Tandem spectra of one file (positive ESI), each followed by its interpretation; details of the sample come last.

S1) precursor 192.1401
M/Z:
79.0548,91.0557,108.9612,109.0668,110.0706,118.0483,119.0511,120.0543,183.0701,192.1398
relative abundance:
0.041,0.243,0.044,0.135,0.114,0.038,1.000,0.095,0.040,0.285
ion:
C6H7+,C7H7+,-,C7H9O+ loss of C5H9N,-,-,C8H7O+ loss of C4H11N,-,-,C12H18NO+ (precursor)
-> Ion formula C12H18NO+; adduct and structure open. Eluted at 172 s.

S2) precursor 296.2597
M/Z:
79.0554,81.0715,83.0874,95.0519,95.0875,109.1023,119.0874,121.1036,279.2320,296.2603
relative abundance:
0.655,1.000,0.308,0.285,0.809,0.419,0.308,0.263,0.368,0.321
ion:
C6H7+,C6H9+,C6H11+,C6H7O+,C7H11+,C8H13+,C9H11+,C9H13+,C18H31O2+ loss of NH3,C18H34NO2+ (precursor)
-> Ion formula C18H34NO2+; adduct and structure open. Eluted at 185 s.

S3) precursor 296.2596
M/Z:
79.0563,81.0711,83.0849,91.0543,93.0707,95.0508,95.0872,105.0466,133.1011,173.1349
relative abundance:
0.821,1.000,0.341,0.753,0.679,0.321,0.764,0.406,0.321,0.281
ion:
C6H7+,C6H9+,C6H11+,C7H7+,C7H9+,C6H7O+,C7H11+,-,C10H13+,-
-> Ion formula C18H34NO2+; adduct and structure open. Eluted at 170 s.

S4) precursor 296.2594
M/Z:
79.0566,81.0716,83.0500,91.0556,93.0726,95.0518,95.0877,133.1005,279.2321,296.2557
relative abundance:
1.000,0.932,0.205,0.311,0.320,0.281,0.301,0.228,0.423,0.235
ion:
C6H7+,C6H9+,C5H7O+,C7H7+,C7H9+,C6H7O+,C7H11+,-,C18H31O2+ loss of NH3,-
-> Ion formula C18H34NO2+; adduct and structure open. Eluted at 181 s.

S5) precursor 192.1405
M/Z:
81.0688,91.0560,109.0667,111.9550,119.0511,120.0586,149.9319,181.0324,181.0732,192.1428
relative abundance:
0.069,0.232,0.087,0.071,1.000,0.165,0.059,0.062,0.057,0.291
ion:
-,C7H7+,C7H9O+ loss of C5H9N,-,C8H7O+ loss of C4H11N,-,-,-,-,-
-> Ion formula C12H18NO+; adduct and structure open. Eluted at 174 s.

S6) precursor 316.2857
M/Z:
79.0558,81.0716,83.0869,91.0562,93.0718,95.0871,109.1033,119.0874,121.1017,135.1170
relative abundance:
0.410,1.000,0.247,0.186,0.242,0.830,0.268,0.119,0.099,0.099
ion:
C6H7+,C6H9+,C6H11+,C7H7+,C7H9+,C7H11+,C8H13+,C9H11+,C9H13+,C10H15+
-> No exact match. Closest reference: MG 18:2 ([M+NH4]+ 372.3108), shifted by -56.0262 (-C3H4O). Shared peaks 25, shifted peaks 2. Likely C18H34O3, observed as [M+NH4]+. The link is tentative. Eluted at 186 s.

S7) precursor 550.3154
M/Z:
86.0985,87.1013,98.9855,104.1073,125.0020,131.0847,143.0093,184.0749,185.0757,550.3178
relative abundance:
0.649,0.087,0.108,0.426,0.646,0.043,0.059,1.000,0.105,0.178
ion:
C5H12N+,-,H4O4P+,C5H14NO+,C2H6O4P+,-,-,C5H15NO4P+,-,C26H49NO9P+ (precursor)
-> Ion formula C26H49NO9P+; adduct and structure open. Eluted at 173 s.

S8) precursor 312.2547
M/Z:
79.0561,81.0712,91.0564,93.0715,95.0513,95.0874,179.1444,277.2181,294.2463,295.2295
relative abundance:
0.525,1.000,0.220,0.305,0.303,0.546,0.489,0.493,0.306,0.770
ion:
C6H7+,C6H9+,C7H7+,C7H9+,C6H7O+,C7H11+,C12H19O+,C18H29O2+ loss of H2O + NH3,C18H32NO2+ loss of H2O,C18H31O3+ loss of NH3
-> Ion formula C18H34NO3+; adduct and structure open. Eluted at 191 s.

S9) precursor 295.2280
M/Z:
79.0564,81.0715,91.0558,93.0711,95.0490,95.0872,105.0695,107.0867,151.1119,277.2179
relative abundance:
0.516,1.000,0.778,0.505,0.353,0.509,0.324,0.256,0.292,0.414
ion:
C6H7+,C6H9+,C7H7+,C7H9+,C6H7O+,C7H11+,C8H9+,C8H11+,C10H15O+,C18H29O2+ loss of H2O
-> Ion formula probably C18H31O3+. Eluted at 192 s.

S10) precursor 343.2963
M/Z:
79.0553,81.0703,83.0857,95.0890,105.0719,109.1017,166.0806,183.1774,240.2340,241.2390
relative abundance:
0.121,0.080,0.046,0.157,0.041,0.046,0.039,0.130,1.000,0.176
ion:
-,C6H9+,C6H11+,-,-,C8H13+,-,C12H23O+,C15H30NO+,-
-> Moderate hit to Lauramidopropyl betaine, CCCCCCCCCCCC(=O)NCCC[N+](C)(C)CC(=O)[O-]; C19H38N2O3 as [M+H]+. The formula is firmer than the structure. Branching and double-bond position are not determined by this spectrum. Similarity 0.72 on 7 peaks. Eluted at 174 s.

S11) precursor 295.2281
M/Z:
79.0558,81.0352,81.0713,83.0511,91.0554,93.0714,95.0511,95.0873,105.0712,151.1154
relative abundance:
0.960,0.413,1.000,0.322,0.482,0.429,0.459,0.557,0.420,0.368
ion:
C6H7+,C5H5O+,C6H9+,C5H7O+,C7H7+,C7H9+,C6H7O+,C7H11+,C8H9+,-
-> Ion formula probably C18H31O3+. Eluted at 190 s.

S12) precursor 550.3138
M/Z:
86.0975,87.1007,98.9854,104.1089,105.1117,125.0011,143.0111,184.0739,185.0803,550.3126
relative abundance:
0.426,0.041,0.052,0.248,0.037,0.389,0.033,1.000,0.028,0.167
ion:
C5H12N+,-,H4O4P+,C5H14NO+,-,C2H6O4P+,-,C5H15NO4P+,-,-
-> Ion formula C26H49NO9P+; adduct and structure open. Eluted at 170 s.

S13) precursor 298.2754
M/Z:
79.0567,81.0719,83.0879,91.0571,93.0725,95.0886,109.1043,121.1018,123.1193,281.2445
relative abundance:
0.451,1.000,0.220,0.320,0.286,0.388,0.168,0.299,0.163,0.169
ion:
C6H7+,C6H9+,C6H11+,C7H7+,C7H9+,-,-,C9H13+,C9H15+,-
-> Ion formula C18H36NO2+; adduct and structure open. Eluted at 188 s.

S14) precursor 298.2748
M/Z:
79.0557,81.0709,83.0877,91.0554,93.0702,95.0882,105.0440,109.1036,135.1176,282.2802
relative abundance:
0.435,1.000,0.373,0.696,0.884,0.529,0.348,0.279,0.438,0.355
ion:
C6H7+,C6H9+,C6H11+,C7H7+,C7H9+,C7H11+,-,C8H13+,C10H15+,-
-> Ion formula C18H36NO2+; adduct and structure open. Eluted at 190 s.

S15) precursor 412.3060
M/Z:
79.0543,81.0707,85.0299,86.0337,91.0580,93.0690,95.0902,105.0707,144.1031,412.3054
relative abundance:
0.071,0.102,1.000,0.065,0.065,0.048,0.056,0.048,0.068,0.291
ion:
C6H7+,C6H9+,C4H5O2+,-,-,C7H9+,-,C8H9+,C7H14NO2+,C23H42NO5+ (precursor)
-> Level 3: CAR 16:2;O | C23H41NO5 | [M+H]+. Only the carbons, unsaturation and extra oxygens of the chain are known. Eluted at 178 s.

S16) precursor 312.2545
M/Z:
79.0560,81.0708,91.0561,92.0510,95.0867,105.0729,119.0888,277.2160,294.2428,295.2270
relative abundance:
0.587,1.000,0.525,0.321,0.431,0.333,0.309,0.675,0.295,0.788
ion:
C6H7+,C6H9+,C7H7+,-,C7H11+,C8H9+,-,C18H29O2+ loss of H2O + NH3,C18H32NO2+ loss of H2O,C18H31O3+ loss of NH3
-> Ion formula C18H34NO3+; adduct and structure open. Eluted at 190 s.

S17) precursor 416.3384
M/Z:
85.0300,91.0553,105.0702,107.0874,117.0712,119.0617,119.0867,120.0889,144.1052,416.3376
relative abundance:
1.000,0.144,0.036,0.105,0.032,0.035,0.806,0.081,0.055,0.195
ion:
C4H5O2+,C7H7+,-,C8H11+,-,-,C9H11+,-,C7H14NO2+,C23H46NO5+ (precursor)
-> Level 3: CAR 16:0;O | C23H45NO5 | [M+H]+. Only the carbons, unsaturation and extra oxygens of the chain are known. Eluted at 191 s.

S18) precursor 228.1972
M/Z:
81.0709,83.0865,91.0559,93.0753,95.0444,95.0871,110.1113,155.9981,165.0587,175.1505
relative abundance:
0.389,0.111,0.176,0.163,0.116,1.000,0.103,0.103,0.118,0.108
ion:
C6H9+,C6H11+,C7H7+,-,-,C7H11+,-,-,-,C13H19+ loss of 2 H2O + NH3
-> Ion formula C13H26NO2+; adduct and structure open. Eluted at 174 s.

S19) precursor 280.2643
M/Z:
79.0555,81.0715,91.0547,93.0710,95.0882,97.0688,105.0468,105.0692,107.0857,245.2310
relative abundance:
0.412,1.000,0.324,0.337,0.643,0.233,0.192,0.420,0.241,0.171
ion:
C6H7+,C6H9+,C7H7+,C7H9+,C7H11+,-,-,C8H9+,C8H11+,C18H29+ loss of H2O + NH3
-> Ion formula C18H34NO+; adduct and structure open. Eluted at 197 s.

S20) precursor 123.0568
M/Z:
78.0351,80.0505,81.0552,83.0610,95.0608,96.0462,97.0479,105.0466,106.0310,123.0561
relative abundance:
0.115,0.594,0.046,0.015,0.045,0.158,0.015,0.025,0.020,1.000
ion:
C5H4N+ loss of CH3NO,C5H6N+ loss of HNCO,-,-,C5H7N2+ loss of CO,C5H6NO+ loss of HCN,-,C6H5N2+ loss of H2O,-,C6H7N2O+ (precursor)
-> [M+H]+ of C6H6N2O: Nicotinamide, NC(=O)c1cccnc1. Class: Pyridines and derivatives. Eluted at 196 s.
Structure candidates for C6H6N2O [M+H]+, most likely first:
0.90 Nicotinamide, NC(=O)c1cccnc1
0.10 none of these

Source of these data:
Sample origin: Mus musculus
Instrument: maXis
Health: uninfected control
Material: heart tissue
Data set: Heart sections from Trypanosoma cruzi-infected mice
